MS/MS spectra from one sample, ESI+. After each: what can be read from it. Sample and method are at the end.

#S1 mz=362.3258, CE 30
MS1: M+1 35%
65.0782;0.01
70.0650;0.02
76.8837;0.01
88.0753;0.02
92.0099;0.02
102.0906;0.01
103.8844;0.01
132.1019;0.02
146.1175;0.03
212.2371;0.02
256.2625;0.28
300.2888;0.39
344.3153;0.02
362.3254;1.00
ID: Ion C20H44NO4+, likely [M+H]+ of C20H43NO4; structure open. Retention time: 2.9 min.
Fragment ions: 362.3254: C20H44NO4+ (precursor) | 344.3153: C20H42NO3+ | 300.2888: C18H38NO2+ | 256.2625: C16H34NO+ | 146.1175: C7H16NO2+ | 132.1019: C6H14NO2+ | 88.0753: C4H10NO+ | 70.0650: C4H8N+
Structure candidates for C20H43NO4 [M+H]+, most likely first: CCCCCCCCCCCCN(CCOCCO)CCOCCO 0.36 | not listed 0.64

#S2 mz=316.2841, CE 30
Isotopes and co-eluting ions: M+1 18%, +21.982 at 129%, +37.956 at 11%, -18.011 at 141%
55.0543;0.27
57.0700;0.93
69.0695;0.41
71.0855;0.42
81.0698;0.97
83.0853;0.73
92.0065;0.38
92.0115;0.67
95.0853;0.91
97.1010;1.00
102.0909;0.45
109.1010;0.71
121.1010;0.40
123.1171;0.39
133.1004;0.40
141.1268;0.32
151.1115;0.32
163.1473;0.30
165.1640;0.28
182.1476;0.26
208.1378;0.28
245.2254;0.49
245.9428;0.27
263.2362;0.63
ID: The ion is C18H38NO3+. Retention time: 3.2 min.
Fragment ions: 263.2362: C18H31O+ | 245.2254: C18H29+ | 165.1640: C12H21+ | 163.1473: C12H19+ | 151.1115: C10H15O+ | 141.1268: C9H17O+ | 133.1004: C10H13+ | 123.1171: C9H15+ | 121.1010: C9H13+ | 109.1010: C8H13+ | 97.1010: C7H13+ | 95.0853: C7H11+ | 83.0853: C6H11+ | 81.0698: C6H9+ | 71.0855: C5H11+ | 69.0695: C5H9+ | 57.0700: C4H9+ | 55.0543: C4H7+

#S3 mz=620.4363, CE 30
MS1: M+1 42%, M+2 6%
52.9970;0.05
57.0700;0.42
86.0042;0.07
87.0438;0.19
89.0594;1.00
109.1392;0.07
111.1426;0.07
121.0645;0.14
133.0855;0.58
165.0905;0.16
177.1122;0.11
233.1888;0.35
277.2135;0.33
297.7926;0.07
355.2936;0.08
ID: Level 3: related to the [M+NH4]+ ion of Nonoxynol-9, CCCCCCCCCc1ccc(OCCOCCOCCOCCOCCOCCOCCOCCOCCO)cc1, with -CH2 (-14.0157 Da). 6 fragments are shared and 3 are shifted. Formula C32H58O10, [M+NH4]+. The scaffold is a hypothesis. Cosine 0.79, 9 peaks. Retention time: 3.9 min.
Fragment ions: 233.1888: C16H25O+ | 177.1122: C8H17O4+ | 165.0905: C10H13O2+ | 133.0855: C6H13O3+ | 121.0645: C8H9O+ | 89.0594: C4H9O2+ | 87.0438: C4H7O2+ | 57.0700: C4H9+

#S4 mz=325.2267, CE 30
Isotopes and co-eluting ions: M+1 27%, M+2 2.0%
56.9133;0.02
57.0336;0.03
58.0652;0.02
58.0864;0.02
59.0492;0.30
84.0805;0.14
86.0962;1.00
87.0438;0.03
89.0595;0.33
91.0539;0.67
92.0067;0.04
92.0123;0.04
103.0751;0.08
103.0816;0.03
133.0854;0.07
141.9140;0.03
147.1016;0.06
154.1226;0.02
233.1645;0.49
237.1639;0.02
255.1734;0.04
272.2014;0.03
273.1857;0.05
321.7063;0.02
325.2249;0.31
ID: Tentative: Denatonium (C21H29N2O, [M]+), C(C)[N+](CC)(CC(=O)Nc1c(C)cccc1C)Cc1ccccc1, or a close isomer. Belongs to Carboxylic acids and derivatives. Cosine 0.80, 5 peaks. Retention time: 2.5 min.
Fragment ions: 325.2249: C21H29N2O+ (precursor) | 233.1645: C14H21N2O+ | 91.0539: C7H7+ | 86.0962: C5H12N+ | 84.0805: C5H10N+ | 58.0652: C3H8N+

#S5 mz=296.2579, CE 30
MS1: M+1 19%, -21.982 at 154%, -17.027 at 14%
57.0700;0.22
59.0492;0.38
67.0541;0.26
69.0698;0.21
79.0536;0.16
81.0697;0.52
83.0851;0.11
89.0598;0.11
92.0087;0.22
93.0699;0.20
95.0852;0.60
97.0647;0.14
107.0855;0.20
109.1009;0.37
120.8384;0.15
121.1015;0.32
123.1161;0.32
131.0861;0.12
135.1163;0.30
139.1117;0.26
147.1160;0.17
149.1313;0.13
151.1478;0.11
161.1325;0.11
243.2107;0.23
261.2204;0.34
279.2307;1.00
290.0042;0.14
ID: The ion is C18H34NO2+. Retention time: 3.0 min.
Fragment ions: 279.2307: C18H31O2+ | 261.2204: C18H29O+ | 243.2107: C18H27+ | 161.1325: C12H17+ | 151.1478: C11H19+ | 149.1313: C11H17+ | 147.1160: C11H15+ | 139.1117: C9H15O+ | 135.1163: C10H15+ | 131.0861: C10H11+ | 123.1161: C9H15+ | 121.1015: C9H13+ | 109.1009: C8H13+ | 107.0855: C8H11+ | 97.0647: C6H9O+ | 95.0852: C7H11+ | 93.0699: C7H9+ | 83.0851: C6H11+ | 81.0697: C6H9+ | 79.0536: C6H7+ | 69.0698: C5H9+ | 67.0541: C5H7+ | 59.0492: C3H7O+ | 57.0700: C4H9+

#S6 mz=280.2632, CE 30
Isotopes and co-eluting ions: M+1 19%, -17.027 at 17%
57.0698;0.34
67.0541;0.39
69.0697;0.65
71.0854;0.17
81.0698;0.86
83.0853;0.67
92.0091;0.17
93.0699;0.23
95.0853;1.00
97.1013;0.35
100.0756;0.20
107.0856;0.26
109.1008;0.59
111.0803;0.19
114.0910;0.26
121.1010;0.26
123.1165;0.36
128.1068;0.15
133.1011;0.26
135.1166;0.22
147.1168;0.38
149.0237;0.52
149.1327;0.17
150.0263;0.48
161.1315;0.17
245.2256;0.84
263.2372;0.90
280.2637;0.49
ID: The ion is C18H34NO+. Class: Fatty Acyls. Retention time: 5.1 min.
Fragment ions: 280.2637: C18H34NO+ (precursor) | 263.2372: C18H31O+ | 245.2256: C18H29+ | 149.1327: C11H17+ | 147.1168: C11H15+ | 135.1166: C10H15+ | 133.1011: C10H13+ | 128.1068: C7H14NO+ | 123.1165: C9H15+ | 121.1010: C9H13+ | 114.0910: C6H12NO+ | 111.0803: C7H11O+ | 109.1008: C8H13+ | 107.0856: C8H11+ | 100.0756: C5H10NO+ | 97.1013: C7H13+ | 95.0853: C7H11+ | 93.0699: C7H9+ | 83.0853: C6H11+ | 81.0698: C6H9+ | 71.0854: C5H11+ | 69.0697: C5H9+ | 67.0541: C5H7+ | 57.0698: C4H9+

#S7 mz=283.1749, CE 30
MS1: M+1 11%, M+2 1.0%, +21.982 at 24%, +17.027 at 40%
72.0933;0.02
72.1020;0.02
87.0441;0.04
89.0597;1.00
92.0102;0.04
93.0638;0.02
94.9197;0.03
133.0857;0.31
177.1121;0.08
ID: The ion is C12H27O7+. Class: Organooxygen compounds. Retention time: 2.5 min.
Fragment ions: 177.1121: C8H17O4+ | 133.0857: C6H13O3+ | 89.0597: C4H9O2+

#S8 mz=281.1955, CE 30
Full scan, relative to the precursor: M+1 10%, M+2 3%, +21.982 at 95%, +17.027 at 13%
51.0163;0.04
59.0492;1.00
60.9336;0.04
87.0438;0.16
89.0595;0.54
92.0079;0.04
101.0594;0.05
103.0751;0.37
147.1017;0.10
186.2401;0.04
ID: Ion C13H29O6+, likely [M+H]+ of C13H28O6; structure open. Retention time: 2.5 min.
Fragment ions: 147.1017: C7H15O3+ | 103.0751: C5H11O2+ | 101.0594: C5H9O2+ | 89.0595: C4H9O2+ | 87.0438: C4H7O2+ | 59.0492: C3H7O+

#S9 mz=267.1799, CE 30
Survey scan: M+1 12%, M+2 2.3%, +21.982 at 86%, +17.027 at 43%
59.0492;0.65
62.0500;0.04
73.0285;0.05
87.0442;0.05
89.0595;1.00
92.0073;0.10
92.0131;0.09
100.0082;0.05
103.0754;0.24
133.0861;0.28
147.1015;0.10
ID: Ion C12H27O6+, likely [M+H]+ of C12H26O6; structure open. Class: Organooxygen compounds. Retention time: 2.5 min.
Fragment ions: 147.1015: C7H15O3+ | 133.0861: C6H13O3+ | 103.0754: C5H11O2+ | 89.0595: C4H9O2+ | 87.0442: C4H7O2+ | 73.0285: C3H5O2+ | 59.0492: C3H7O+
Structure candidates for C12H26O6 [M+H]+, most likely first: CC(O)COCCOCCOCCOCC(C)O 0.08 | CC(CO)OCCOCCOCCOC(C)CO 0.05 | OCCCOCCOCCOCCOCCCO 0.05 | CC(CO)OCC(C)OCCOCCOCCO (in silico) 0.04 | CC(O)COC(C)COCCOCCOCCO (in silico) 0.03 | not listed 0.75

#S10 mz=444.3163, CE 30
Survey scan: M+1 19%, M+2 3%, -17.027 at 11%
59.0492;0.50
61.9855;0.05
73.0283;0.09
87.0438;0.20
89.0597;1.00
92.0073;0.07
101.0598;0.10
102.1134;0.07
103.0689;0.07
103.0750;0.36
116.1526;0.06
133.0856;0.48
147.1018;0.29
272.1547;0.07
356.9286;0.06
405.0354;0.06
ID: Ion C20H46NO9+, likely [M+NH4]+ of C20H42O9; structure open. Retention time: 2.6 min.
Fragment ions: 147.1018: C7H15O3+ | 133.0856: C6H13O3+ | 103.0750: C5H11O2+ | 101.0598: C5H9O2+ | 89.0597: C4H9O2+ | 87.0438: C4H7O2+ | 73.0283: C3H5O2+ | 59.0492: C3H7O+

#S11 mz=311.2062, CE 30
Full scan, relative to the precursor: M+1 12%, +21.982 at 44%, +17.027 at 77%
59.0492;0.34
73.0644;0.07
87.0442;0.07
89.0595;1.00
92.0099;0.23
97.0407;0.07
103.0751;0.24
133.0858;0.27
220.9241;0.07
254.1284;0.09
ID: Ion C14H31O7+, likely [M+H]+ of C14H30O7; structure open. Class: Organooxygen compounds. Retention time: 2.5 min.
Fragment ions: 133.0858: C6H13O3+ | 103.0751: C5H11O2+ | 89.0595: C4H9O2+ | 87.0442: C4H7O2+ | 73.0644: C4H9O+ | 59.0492: C3H7O+
Structure candidates for C14H30O7 [M+H]+, most likely first: CC(O)COC(C)COCCOCCOCCOCCO (in silico) 0.08 | CC(CO)OCC(C)OCCOCCOCCOCCO (in silico) 0.07 | CC(O)COCCOCCOCCOCCOCC(C)O (in silico) 0.03 | not listed 0.82

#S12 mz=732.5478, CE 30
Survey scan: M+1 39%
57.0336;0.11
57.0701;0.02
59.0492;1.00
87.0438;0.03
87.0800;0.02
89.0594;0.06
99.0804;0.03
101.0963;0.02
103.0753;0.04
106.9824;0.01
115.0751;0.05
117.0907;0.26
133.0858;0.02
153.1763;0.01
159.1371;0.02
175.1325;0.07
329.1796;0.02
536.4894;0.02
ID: C36H74O13, seen as [M+NH4]+; assigned to PPG (12), CC(O)COC(C)COC(C)COC(C)COC(C)COC(C)COC(C)COC(C)COC(C)COC(C)COC(C)COC(C)CO. Class: Organooxygen compounds. Retention time: 3.1 min.
Fragment ions: 175.1325: C9H19O3+ | 117.0907: C6H13O2+ | 115.0751: C6H11O2+ | 89.0594: C4H9O2+ (piece *COC(C)CO) | 59.0492: C3H7O+ | 57.0336: C3H5O+
Structure candidates for C36H74O13 [M+NH4]+, most likely first: PPG (12), CC(O)COC(C)COC(C)COC(C)COC(C)COC(C)COC(C)COC(C)COC(C)COC(C)COC(C)COC(C)CO 0.94 | not listed 0.06

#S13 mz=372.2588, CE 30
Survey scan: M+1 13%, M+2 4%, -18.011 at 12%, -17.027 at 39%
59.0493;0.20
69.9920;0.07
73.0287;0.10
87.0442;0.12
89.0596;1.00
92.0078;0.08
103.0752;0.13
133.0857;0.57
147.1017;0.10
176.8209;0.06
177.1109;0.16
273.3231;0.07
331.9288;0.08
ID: Ion C16H38NO8+, likely [M+NH4]+ of C16H34O8; structure open. Class: Organooxygen compounds. Retention time: 2.5 min.
Fragment ions: 177.1109: C8H17O4+ | 147.1017: C7H15O3+ | 133.0857: C6H13O3+ | 103.0752: C5H11O2+ | 89.0596: C4H9O2+ | 87.0442: C4H7O2+ | 73.0287: C3H5O2+ | 59.0493: C3H7O+
Structure candidates for C16H34O8 [M+NH4]+, most likely first: COCCOCCOCCOCCOCCOCCOCCOC 0.08 | CC(O)COC(C)COCCOCCOCCOCCOCCO (in silico) 0.06 | OCCCOCCOCCOCCOCCOCCOCCCO 0.04 | not listed 0.82

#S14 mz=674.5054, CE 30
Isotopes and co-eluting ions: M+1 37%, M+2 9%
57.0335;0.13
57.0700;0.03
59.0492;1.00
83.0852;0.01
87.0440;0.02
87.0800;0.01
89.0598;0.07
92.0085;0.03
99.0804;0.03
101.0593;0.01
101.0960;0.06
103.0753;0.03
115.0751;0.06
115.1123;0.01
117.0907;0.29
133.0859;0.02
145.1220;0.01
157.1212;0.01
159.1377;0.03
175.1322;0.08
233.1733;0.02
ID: C33H68O12, seen as [M+NH4]+; assigned to PPG (11), CC(O)COC(C)COC(C)COC(C)COC(C)COC(C)COC(C)COC(C)COC(C)COC(C)COC(C)CO. Class: Organooxygen compounds. Retention time: 3.1 min.
Fragment ions: 175.1322: C9H19O3+ | 117.0907: C6H13O2+ | 115.0751: C6H11O2+ | 101.0960: C6H13O+ | 89.0598: C4H9O2+ (piece *COC(C)CO) | 59.0492: C3H7O+ | 57.0335: C3H5O+
Structure candidates for C33H68O12 [M+NH4]+, most likely first: PPG (11), CC(O)COC(C)COC(C)COC(C)COC(C)COC(C)COC(C)COC(C)COC(C)COC(C)COC(C)CO 0.93 | not listed 0.07

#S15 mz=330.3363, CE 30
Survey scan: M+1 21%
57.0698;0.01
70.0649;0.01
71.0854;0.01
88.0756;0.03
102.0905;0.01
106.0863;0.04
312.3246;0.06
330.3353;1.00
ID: The ion is C20H44NO2+. Retention time: 5.1 min.
Fragment ions: 330.3353: C20H44NO2+ (precursor) | 312.3246: C20H42NO+ | 71.0854: C5H11+ | 57.0698: C4H9+

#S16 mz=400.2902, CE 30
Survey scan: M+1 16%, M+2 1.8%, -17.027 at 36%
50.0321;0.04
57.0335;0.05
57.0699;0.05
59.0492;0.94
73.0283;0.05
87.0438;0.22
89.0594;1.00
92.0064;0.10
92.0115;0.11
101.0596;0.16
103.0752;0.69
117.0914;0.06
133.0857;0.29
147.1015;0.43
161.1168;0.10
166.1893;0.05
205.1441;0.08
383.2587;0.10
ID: Ion C18H42NO8+, likely [M+NH4]+ of C18H38O8; structure open. Class: Organooxygen compounds. Retention time: 2.6 min.
Fragment ions: 161.1168: C8H17O3+ | 147.1015: C7H15O3+ | 133.0857: C6H13O3+ | 117.0914: C6H13O2+ | 103.0752: C5H11O2+ | 101.0596: C5H9O2+ | 89.0594: C4H9O2+ | 87.0438: C4H7O2+ | 73.0283: C3H5O2+ | 59.0492: C3H7O+ | 57.0699: C4H9+ | 57.0335: C3H5O+

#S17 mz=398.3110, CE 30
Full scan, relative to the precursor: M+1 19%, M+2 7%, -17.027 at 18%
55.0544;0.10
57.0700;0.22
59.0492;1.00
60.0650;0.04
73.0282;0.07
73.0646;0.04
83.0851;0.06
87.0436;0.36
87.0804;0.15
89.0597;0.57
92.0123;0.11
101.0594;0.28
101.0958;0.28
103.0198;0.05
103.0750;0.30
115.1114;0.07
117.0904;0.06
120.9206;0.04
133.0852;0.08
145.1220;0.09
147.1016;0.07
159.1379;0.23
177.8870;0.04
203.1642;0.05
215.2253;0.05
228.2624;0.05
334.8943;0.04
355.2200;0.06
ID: Ion C19H44NO7+, likely [M+NH4]+ of C19H40O7; structure open. Class: Organooxygen compounds. Retention time: 2.9 min.
Fragment ions: 203.1642: C11H23O3+ | 159.1379: C9H19O2+ | 147.1016: C7H15O3+ | 145.1220: C8H17O2+ | 133.0852: C6H13O3+ | 117.0904: C6H13O2+ | 115.1114: C7H15O+ | 103.0750: C5H11O2+ | 101.0958: C6H13O+ | 101.0594: C5H9O2+ | 89.0597: C4H9O2+ | 87.0804: C5H11O+ | 87.0436: C4H7O2+ | 83.0851: C6H11+ | 73.0646: C4H9O+ | 73.0282: C3H5O2+ | 59.0492: C3H7O+ | 57.0700: C4H9+ | 55.0544: C4H7+
Structure candidates for C19H40O7 [M+NH4]+, most likely first: CCCCOCCOCCOCCOCCOCCOCCOCCC 0.11 | not listed 0.89

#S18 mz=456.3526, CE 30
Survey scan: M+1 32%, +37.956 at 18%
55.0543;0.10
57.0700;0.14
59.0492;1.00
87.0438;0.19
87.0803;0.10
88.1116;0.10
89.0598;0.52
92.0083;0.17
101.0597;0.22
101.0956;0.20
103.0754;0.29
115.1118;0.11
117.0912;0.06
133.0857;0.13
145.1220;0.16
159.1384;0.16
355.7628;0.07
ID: Ion C22H50NO8+, likely [M+NH4]+ of C22H46O8; structure open. Retention time: 3.0 min.
Fragment ions: 159.1384: C9H19O2+ | 145.1220: C8H17O2+ | 133.0857: C6H13O3+ | 117.0912: C6H13O2+ | 115.1118: C7H15O+ | 103.0754: C5H11O2+ | 101.0956: C6H13O+ | 101.0597: C5H9O2+ | 89.0598: C4H9O2+ | 87.0803: C5H11O+ | 87.0438: C4H7O2+ | 59.0492: C3H7O+ | 57.0700: C4H9+ | 55.0543: C4H7+

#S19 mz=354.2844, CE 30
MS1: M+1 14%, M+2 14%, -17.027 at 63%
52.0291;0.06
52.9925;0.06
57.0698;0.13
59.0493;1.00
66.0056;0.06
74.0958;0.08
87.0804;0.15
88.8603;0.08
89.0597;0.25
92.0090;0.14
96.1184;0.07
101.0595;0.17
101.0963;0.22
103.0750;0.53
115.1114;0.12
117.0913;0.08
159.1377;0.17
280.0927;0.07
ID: Ion C17H40NO6+, likely [M+NH4]+ of C17H36O6; structure open. Class: Organooxygen compounds. Retention time: 3.0 min.
Fragment ions: 159.1377: C9H19O2+ | 117.0913: C6H13O2+ | 115.1114: C7H15O+ | 103.0750: C5H11O2+ | 101.0963: C6H13O+ | 101.0595: C5H9O2+ | 89.0597: C4H9O2+ | 87.0804: C5H11O+ | 59.0493: C3H7O+ | 57.0698: C4H9+

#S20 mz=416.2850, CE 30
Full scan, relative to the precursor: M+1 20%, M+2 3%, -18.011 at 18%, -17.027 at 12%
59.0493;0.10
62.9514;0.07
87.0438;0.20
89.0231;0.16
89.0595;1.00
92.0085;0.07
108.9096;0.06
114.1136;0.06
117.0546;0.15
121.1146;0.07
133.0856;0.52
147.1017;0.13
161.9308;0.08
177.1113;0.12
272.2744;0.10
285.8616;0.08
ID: Ion C18H42NO9+, likely [M+NH4]+ of C18H38O9; structure open. Retention time: 2.5 min.
Fragment ions: 177.1113: C8H17O4+ | 147.1017: C7H15O3+ | 133.0856: C6H13O3+ | 117.0546: C5H9O3+ | 89.0595: C4H9O2+ | 89.0231: C3H5O3+ | 87.0438: C4H7O2+ | 59.0493: C3H7O+

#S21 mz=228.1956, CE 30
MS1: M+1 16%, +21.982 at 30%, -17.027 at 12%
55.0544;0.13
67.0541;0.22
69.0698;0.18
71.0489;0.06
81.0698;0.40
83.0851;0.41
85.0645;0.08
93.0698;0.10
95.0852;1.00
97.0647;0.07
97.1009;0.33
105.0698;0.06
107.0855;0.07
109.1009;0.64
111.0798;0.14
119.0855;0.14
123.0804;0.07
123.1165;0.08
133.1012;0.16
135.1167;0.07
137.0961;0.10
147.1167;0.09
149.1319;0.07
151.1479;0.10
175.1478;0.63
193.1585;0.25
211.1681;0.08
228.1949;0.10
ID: The ion is C13H26NO2+. Class: Fatty Acyls. Retention time: 2.9 min.
Fragment ions: 228.1949: C13H26NO2+ (precursor) | 211.1681: C13H23O2+ | 193.1585: C13H21O+ | 175.1478: C13H19+ | 151.1479: C11H19+ | 149.1319: C11H17+ | 147.1167: C11H15+ | 135.1167: C10H15+ | 133.1012: C10H13+ | 123.1165: C9H15+ | 123.0804: C8H11O+ | 119.0855: C9H11+ | 111.0798: C7H11O+ | 109.1009: C8H13+ | 107.0855: C8H11+ | 105.0698: C8H9+ | 97.1009: C7H13+ | 97.0647: C6H9O+ | 95.0852: C7H11+ | 93.0698: C7H9+ | 85.0645: C5H9O+ | 83.0851: C6H11+ | 81.0698: C6H9+ | 71.0489: C4H7O+ | 69.0698: C5H9+ | 67.0541: C5H7+ | 55.0544: C4H7+

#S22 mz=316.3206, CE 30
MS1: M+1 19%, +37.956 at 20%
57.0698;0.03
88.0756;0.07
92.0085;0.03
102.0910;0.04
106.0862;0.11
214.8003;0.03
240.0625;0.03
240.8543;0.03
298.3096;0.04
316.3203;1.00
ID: Ion C19H42NO2+, likely [M+H]+ of C19H41NO2; structure open. Retention time: 3.9 min.
Fragment ions: 316.3203: C19H42NO2+ (precursor) | 298.3096: C19H40NO+ | 106.0862: C4H12NO2+ | 102.0910: C5H12NO+ | 88.0756: C4H10NO+ | 57.0698: C4H9+
Structure candidates, most likely first: 2-[2-hydroxyethyl(pentadecyl)amino]ethanol, CCCCCCCCCCCCCCCN(CCO)CCO as [M+H]+ 0.46 | FA 19:0, CCCCCCCCCCCCCCCCCCC(=O)O as [M+NH4]+ 0.15 | Methyl stearate, CCCCCCCCCCCCCCCCCC(=O)OC as [M+NH4]+ 0.05 | not listed 0.34

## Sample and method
Organism or sample type: Mus musculus
MS platform: Thermo Q Exactive Orbitrap
Preparation in this study: Modified Folch extraction (methanol/chloroform/water 5:5:2) with internal standards; UHPLC on Accucore C30 column, Q Exactive Orbitrap, positive mode, full MS 200-2000 m/z with data-dependent MS2.
Cobalamin: 500 nM
Time: 96 h
Material: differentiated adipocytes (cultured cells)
Treatment: iso-FA 16:0[D7] tracer
Genotype: Bckdha knockout
Strain: 3T3-L1
Dose: 100 uM
Data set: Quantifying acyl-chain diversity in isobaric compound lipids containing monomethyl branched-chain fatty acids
